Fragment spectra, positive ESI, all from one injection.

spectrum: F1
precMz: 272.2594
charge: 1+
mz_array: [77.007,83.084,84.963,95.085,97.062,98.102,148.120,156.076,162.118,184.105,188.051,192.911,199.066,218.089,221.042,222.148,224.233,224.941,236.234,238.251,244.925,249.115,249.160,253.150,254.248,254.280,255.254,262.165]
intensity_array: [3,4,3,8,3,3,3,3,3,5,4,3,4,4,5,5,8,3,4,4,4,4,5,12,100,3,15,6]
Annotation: C16H34NO2+; most likely C16H33NO2 as [M+H]+. No structure assigned. RT = 4.9 min.
Assigned peaks: 254.248 = C16H32NO+ loss of H2O | 95.085 = C7H11+

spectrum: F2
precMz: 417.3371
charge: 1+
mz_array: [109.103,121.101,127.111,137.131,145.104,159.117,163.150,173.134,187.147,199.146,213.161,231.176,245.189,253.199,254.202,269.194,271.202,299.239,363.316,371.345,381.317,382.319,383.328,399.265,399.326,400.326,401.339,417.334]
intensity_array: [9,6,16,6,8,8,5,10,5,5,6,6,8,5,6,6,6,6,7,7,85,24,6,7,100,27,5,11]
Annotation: Composition C27H45O3+; not identified further. RT = 5.0 min.
Assigned peaks: 417.334 = precursor | 399.326 = C27H43O2+ loss of H2O | 381.317 = C27H41O+ loss of 2 H2O | 299.239 = C21H31O+ | 245.189 = C17H25O+ | 187.147 = C14H19+ | 159.117 = C12H15+ | 127.111 = C8H15O+ | 121.101 = C9H13+
Structure candidates, most likely first: epoxy-7alpha-hydroxycholesterol, CC(CCC1OC1(C)C)C1CCC2C3C(O)C=C4CC(O)CCC4(C)C3CCC12C as [M+H]+, p=0.15 | Secalciferol, C=C1CCC(O)CC1=CC=C1CCCC2(C)C1CCC2C(C)CCC(O)C(C)(C)O as [M+H]+, p=0.09 | 5beta-Bufol, CC(CCCC(C)(O)CO)C1CCC2C3C(O)CC4CC(O)CCC4(C)C3CC(O)C12C as [M+H-2H2O]+, p=0.04 | 5alpha,8alpha-epidioxycholest-6-en-3beta-ol, CC(C)CCCC(C)C1CCC2C1(C)CCC1C23C=CC2(CC(O)CCC12C)OO3 as [M+H]+, p=0.04 | something else, p=0.68

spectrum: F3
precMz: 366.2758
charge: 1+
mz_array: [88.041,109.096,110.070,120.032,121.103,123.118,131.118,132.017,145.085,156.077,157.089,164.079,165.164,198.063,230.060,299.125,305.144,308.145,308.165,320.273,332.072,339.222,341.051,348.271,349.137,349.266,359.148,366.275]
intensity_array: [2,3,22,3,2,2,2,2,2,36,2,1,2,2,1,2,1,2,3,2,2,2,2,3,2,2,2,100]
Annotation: C20H36N3O3+; most likely C20H35N3O3 as [M+H]+. No structure assigned. RT = 5.1 min.
Assigned peaks: 366.275 = precursor | 165.164 = C12H21+ | 156.077 = C6H10N3O2+ | 145.085 = C7H13O3+ | 131.118 = C6H15N2O+ | 123.118 = C9H15+ | 110.070 = C5H8N3+
Structure candidates for C20H35N3O3 [M+H]+, most likely first: C14:0 N-Acyl Histidine, CCCCCCCCCCCCCC(=O)NC(Cc1cnc[nH]1)C(=O)O, p=0.30 | something else, p=0.70

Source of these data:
Sample origin: Homo sapiens
Mass spectrometer: impact
Method: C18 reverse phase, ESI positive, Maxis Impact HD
Material: feces
Time: day 6
Clinical group: healthy
Extract: ethanol-water (9:1)
Data set: Malawi Legume Study
MassIVE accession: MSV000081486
